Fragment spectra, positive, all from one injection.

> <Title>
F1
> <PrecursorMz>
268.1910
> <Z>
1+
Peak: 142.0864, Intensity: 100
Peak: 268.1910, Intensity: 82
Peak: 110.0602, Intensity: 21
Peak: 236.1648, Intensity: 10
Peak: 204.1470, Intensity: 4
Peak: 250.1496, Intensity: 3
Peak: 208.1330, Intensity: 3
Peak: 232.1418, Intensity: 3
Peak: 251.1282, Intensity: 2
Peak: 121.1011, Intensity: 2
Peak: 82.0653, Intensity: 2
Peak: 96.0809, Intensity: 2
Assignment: Ion formula C15H26NO3+; adduct and structure open. Confidence 1.00. Elutes at 5.6 min.
Assigned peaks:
110.0602 C6H8NO+
142.0864 C7H12NO2+
236.1648 C14H22NO2+ (CH4O lost)
268.1910 C15H26NO3+ (precursor)

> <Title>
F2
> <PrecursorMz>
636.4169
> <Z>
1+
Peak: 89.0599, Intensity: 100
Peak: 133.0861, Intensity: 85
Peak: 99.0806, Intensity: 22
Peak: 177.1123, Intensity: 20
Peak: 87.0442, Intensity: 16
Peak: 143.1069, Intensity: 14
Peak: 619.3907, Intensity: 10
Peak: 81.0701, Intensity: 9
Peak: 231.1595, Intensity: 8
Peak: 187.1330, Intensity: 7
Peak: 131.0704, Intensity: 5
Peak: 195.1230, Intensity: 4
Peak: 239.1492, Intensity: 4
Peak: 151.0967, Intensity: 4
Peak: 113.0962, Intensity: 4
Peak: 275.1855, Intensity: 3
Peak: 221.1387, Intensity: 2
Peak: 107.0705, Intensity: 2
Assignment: C28H62NO14+; most likely C28H58O14 as [M+NH4]+. No structure assigned. Confidence 0.99. Elutes at 5.6 min.
Assigned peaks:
81.0701 C6H9+
87.0442 C4H7O2+
89.0599 C4H9O2+
99.0806 C6H11O+
131.0704 C6H11O3+
133.0861 C6H13O3+
143.1069 C8H15O2+
177.1123 C8H17O4+
187.1330 C10H19O3+
195.1230 C8H19O5+
231.1595 C12H23O4+
239.1492 C10H23O6+
619.3907 C28H59O14+ (NH3 lost)

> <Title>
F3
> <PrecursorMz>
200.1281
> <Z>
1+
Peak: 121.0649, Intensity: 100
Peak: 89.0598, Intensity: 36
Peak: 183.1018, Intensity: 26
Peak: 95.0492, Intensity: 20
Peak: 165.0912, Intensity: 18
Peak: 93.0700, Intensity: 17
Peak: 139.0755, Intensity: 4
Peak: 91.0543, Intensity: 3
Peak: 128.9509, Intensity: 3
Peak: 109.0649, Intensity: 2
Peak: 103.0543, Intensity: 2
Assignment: Ion formula C10H18NO3+; adduct and structure open. Confidence 1.00. Elutes at 5.6 min.
Assigned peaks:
89.0598 C4H9O2+
93.0700 C7H9+
95.0492 C6H7O+
121.0649 C8H9O+ (C2H9NO2 lost)
165.0912 C10H13O2+ (H2O + NH3 lost)
183.1018 C10H15O3+ (NH3 lost)

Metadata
Source given for the study: environmental samples
Mass spectrometer: Q Exactive
Study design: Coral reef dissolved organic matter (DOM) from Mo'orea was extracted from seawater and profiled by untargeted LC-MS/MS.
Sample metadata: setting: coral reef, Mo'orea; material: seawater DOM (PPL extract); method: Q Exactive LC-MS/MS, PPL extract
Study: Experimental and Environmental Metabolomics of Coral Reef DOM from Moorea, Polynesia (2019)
